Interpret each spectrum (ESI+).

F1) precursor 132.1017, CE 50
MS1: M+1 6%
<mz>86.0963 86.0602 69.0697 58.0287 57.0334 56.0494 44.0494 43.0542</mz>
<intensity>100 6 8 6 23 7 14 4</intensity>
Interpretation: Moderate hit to Leucine, C(N)(CC(C)C)C(=O)O; C6H13NO2 as [M+H]+. The formula is firmer than the structure. The spectrum does not separate it from Norleucine (CCCCC(N)C(=O)O). tR 16.3 min.
Peaks:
- m/z 43.0542 C3H7+
- m/z 44.0494 C2H6N+
- m/z 69.0697 C5H9+
- m/z 86.0963 C5H12N+

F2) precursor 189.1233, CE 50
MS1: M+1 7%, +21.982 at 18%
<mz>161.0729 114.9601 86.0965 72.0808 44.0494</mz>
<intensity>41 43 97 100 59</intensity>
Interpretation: The ion is C8H17N2O3+. Likely class: Carboxylic acids and derivatives. Possibly formed in the source. Confidence 0.99. tR 16.3 min.
Peaks:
- m/z 44.0494 C2H6N+
- m/z 72.0808 C4H10N+
- m/z 86.0965 C5H12N+

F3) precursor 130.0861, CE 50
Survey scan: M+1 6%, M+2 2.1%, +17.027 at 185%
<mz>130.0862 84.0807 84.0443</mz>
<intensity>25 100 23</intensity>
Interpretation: The ion is C6H12NO2+. Confidence 1.00. tR 16.3 min.
Peaks:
- m/z 84.0443 C4H6NO+
- m/z 84.0807 C5H10N+
- m/z 130.0862 C6H12NO2+ precursor

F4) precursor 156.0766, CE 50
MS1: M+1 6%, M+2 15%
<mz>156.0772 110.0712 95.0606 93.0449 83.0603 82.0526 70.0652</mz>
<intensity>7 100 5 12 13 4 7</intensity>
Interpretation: Level 2: histidine | C6H9N3O2 | [M+H]+ | NC(Cc1cnc[nH]1)C(=O)O. tR 16.3 min.
Peaks:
- m/z 83.0603 C4H7N2+ (*Cc1cnc[nH]1)
- m/z 93.0449 C5H5N2+
- m/z 95.0606 C5H7N2+
- m/z 110.0712 C5H8N3+ histidine immonium
- m/z 156.0772 C6H10N3O2+ precursor

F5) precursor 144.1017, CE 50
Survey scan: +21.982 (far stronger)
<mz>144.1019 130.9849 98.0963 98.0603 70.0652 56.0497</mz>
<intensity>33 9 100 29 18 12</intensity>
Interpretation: The ion is C7H14NO2+. Likely class: Carboxylic acids and derivatives. Confidence 1.00. tR 16.3 min.
Peaks:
- m/z 56.0497 C3H6N+
- m/z 70.0652 C4H8N+
- m/z 98.0603 C5H8NO+
- m/z 98.0963 C6H12N+
- m/z 144.1019 C7H14NO2+ precursor

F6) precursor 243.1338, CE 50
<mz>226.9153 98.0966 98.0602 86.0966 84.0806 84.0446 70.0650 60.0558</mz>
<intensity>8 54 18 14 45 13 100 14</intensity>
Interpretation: C11H19N2O4+; most likely C11H18N2O4 as [M+H]+. No structure assigned. Confidence 0.94. tR 16.3 min.
Peaks:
- m/z 70.0650 C4H8N+
- m/z 84.0446 C4H6NO+
- m/z 84.0806 C5H10N+
- m/z 86.0966 C5H12N+
- m/z 98.0602 C5H8NO+
- m/z 98.0966 C6H12N+

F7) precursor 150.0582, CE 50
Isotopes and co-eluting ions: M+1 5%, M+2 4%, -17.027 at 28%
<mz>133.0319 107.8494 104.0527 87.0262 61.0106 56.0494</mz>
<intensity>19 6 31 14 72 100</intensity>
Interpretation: Putatively Methionine (C5H11NO2S, [M+H]+): CSCCC(N)C(=O)O. tR 16.3 min.
Peaks:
- m/z 56.0494 C3H6N+
- m/z 61.0106 C2H5S+
- m/z 87.0262 C4H7S+
- m/z 104.0527 C4H10NS+
- m/z 133.0319 C5H9O2S+

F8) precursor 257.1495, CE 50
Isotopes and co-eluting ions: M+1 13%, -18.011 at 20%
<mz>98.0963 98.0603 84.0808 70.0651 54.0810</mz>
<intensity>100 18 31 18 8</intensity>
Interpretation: C12H21N2O4+; most likely C12H20N2O4 as [M+H]+. No structure assigned. Likely class: Carboxylic acids and derivatives. Confidence 0.74. tR 16.3 min.
Peaks:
- m/z 70.0651 C4H8N+
- m/z 84.0808 C5H10N+
- m/z 98.0603 C5H8NO+
- m/z 98.0963 C6H12N+
Chance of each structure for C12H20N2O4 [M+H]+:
- CCC(C)C(NC(=O)CN1CCCC1=O)C(=O)O 10%
- CC(C)CC(NC(=O)C1CCCN1C=O)C(=O)O (in silico) 6%
- CCC(C)C(NC(=O)C1CCCN1C=O)C(=O)O (in silico) 5%
- CC(C)CC(NC(=O)CN1CCCC1=O)C(=O)O 3%
- none of these 76%

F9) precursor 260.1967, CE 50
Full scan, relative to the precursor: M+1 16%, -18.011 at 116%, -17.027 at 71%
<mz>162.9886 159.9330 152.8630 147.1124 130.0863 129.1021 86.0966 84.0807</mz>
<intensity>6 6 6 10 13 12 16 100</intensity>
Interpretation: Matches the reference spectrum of H-Lys-Leu-OH. Formula C12H25N3O3, ion [M+H]+, structure CC(C)CC(NC(=O)C(N)CCCCN)C(=O)O. Alternative with the same formula: Lysyl-Isoleucine (CCC(C)C(NC(=O)C(N)CCCCN)C(=O)O). tR 16.3 min.
Peaks:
- m/z 84.0807 C5H10N+
- m/z 86.0966 C5H12N+
- m/z 129.1021 C6H13N2O+
- m/z 130.0863 C6H12NO2+
- m/z 147.1124 C6H15N2O2+

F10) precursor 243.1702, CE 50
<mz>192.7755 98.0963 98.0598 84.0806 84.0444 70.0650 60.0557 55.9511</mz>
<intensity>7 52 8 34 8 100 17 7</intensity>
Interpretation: The ion is C12H23N2O3+. Confidence 0.96. tR 16.3 min.
Peaks:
- m/z 70.0650 C4H8N+
- m/z 84.0444 C4H6NO+
- m/z 84.0806 C5H10N+
- m/z 98.0598 C5H8NO+
- m/z 98.0963 C6H12N+

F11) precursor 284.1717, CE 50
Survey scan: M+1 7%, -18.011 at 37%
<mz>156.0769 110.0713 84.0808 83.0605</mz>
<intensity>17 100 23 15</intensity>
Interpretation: C12H22N5O3+; most likely C12H21N5O3 as [M+H]+. No structure assigned. Confidence 1.00. tR 16.3 min.
Peaks:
- m/z 83.0605 C4H7N2+
- m/z 84.0808 C5H10N+
- m/z 110.0713 C5H8N3+
- m/z 156.0769 C6H10N3O2+
Chance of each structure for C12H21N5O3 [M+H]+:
- Histidinyl-Lysine, NCCCCC(NC(=O)C(N)Cc1c[nH]cn1)C(=O)O 15%
- lysylhistidine, NCCCCC(N)C(=O)NC(Cc1cnc[nH]1)C(=O)O 6%
- none of these 79%

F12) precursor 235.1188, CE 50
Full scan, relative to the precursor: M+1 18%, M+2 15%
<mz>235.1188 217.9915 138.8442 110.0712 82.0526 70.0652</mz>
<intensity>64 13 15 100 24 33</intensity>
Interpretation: C11H14N4O2, seen as [M+H]+; assigned to Cyclo(his-pro), O=C1C(Cc2cnc[nH]2)N=C(O)C2CCCN12. Confidence 0.96. tR 16.3 min.
Peaks:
- m/z 70.0652 C4H8N+ pyrrolinium (proline/pyrrolidine immonium)
- m/z 110.0712 C5H8N3+ histidine immonium
- m/z 235.1188 C11H15N4O2+ precursor
Chance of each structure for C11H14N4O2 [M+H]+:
- Cyclo(his-pro), O=C1C(Cc2cnc[nH]2)N=C(O)C2CCCN12 96%
- none of these 4%

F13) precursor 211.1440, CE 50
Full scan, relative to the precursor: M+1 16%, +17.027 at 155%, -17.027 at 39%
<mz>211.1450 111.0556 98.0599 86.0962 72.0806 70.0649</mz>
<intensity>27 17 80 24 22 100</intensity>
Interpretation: The ion is C11H19N2O2+. Likely class: Carboxylic acids and derivatives. Confidence 1.00. tR 16.3 min.
Peaks:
- m/z 70.0649 C4H8N+
- m/z 72.0806 C4H10N+
- m/z 86.0962 C5H12N+
- m/z 98.0599 C5H8NO+
- m/z 111.0556 C5H7N2O+
- m/z 211.1450 C11H19N2O2+ precursor

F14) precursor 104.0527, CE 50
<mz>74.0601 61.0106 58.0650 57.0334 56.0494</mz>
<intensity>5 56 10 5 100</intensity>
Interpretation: The ion is C4H10NS+. Possibly formed in the source. Confidence 1.00. tR 16.3 min.
Peaks:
- m/z 56.0494 C3H6N+
- m/z 58.0650 C3H8N+
- m/z 61.0106 C2H5S+

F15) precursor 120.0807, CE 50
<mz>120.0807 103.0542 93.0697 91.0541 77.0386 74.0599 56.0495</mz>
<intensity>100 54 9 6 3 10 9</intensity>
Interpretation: The ion is C8H10N+. Possibly formed in the source. Confidence 1.00. tR 16.3 min.
Peaks:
- m/z 56.0495 C3H6N+
- m/z 77.0386 C6H5+
- m/z 91.0541 C7H7+
- m/z 93.0697 C7H9+
- m/z 103.0542 C8H7+
- m/z 120.0807 C8H10N+ precursor

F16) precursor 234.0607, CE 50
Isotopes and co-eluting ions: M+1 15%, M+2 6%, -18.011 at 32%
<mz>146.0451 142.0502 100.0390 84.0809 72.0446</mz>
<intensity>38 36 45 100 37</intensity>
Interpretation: C8H12NO7+; most likely C8H11NO7 as [M+H]+. No structure assigned. Confidence 0.79. tR 16.3 min.
Peaks:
- m/z 72.0446 C3H6NO+
- m/z 84.0809 C5H10N+
- m/z 100.0390 C4H6NO2+
- m/z 142.0502 C6H8NO3+
- m/z 146.0451 C5H8NO4+

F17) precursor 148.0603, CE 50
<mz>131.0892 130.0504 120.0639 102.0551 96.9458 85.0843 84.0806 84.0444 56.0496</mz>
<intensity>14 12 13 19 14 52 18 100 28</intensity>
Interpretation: The ion is C5H10NO4+. Possibly formed in the source. Confidence 1.00. tR 16.3 min.
Peaks:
- m/z 56.0496 C3H6N+
- m/z 84.0444 C4H6NO+
- m/z 102.0551 C4H8NO2+
- m/z 130.0504 C5H8NO3+

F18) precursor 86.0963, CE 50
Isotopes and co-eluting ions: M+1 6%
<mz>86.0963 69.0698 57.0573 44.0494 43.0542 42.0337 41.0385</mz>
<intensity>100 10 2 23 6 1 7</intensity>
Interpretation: The ion is C5H12N+. Confidence 1.00. tR 16.3 min.
Peaks:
- m/z 41.0385 C3H5+
- m/z 42.0337 C2H4N+
- m/z 43.0542 C3H7+
- m/z 44.0494 C2H6N+
- m/z 69.0698 C5H9+
- m/z 86.0963 C5H12N+ precursor

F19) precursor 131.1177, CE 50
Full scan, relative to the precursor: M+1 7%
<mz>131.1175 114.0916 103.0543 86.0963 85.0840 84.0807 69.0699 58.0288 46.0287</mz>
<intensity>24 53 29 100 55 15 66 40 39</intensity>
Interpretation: C6H15N2O+; most likely C6H14N2O as [M+H]+. No structure assigned. Confidence 0.96. tR 16.3 min.
Peaks:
- m/z 46.0287 CH4NO+
- m/z 58.0288 C2H4NO+
- m/z 69.0699 C5H9+
- m/z 84.0807 C5H10N+
- m/z 86.0963 C5H12N+
- m/z 114.0916 C6H12NO+
- m/z 131.1175 C6H15N2O+ precursor
Chance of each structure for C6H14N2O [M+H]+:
- N-(5-aminopentyl)formamide, NCCCCCNC=O 45%
- none of these 55%

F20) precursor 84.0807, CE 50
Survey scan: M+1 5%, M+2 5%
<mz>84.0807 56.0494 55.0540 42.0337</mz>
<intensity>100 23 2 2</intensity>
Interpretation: The ion is C5H10N+. Possibly formed in the source. Confidence 1.00. tR 16.3 min.
Peaks:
- m/z 42.0337 C2H4N+
- m/z 55.0540 C4H7+
- m/z 56.0494 C3H6N+
- m/z 84.0807 C5H10N+ precursor

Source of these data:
Mass spectrometer: Thermo Orbitrap Exploris 240
Run type: pooled QC
Sample: material: Bacterial cells
Study: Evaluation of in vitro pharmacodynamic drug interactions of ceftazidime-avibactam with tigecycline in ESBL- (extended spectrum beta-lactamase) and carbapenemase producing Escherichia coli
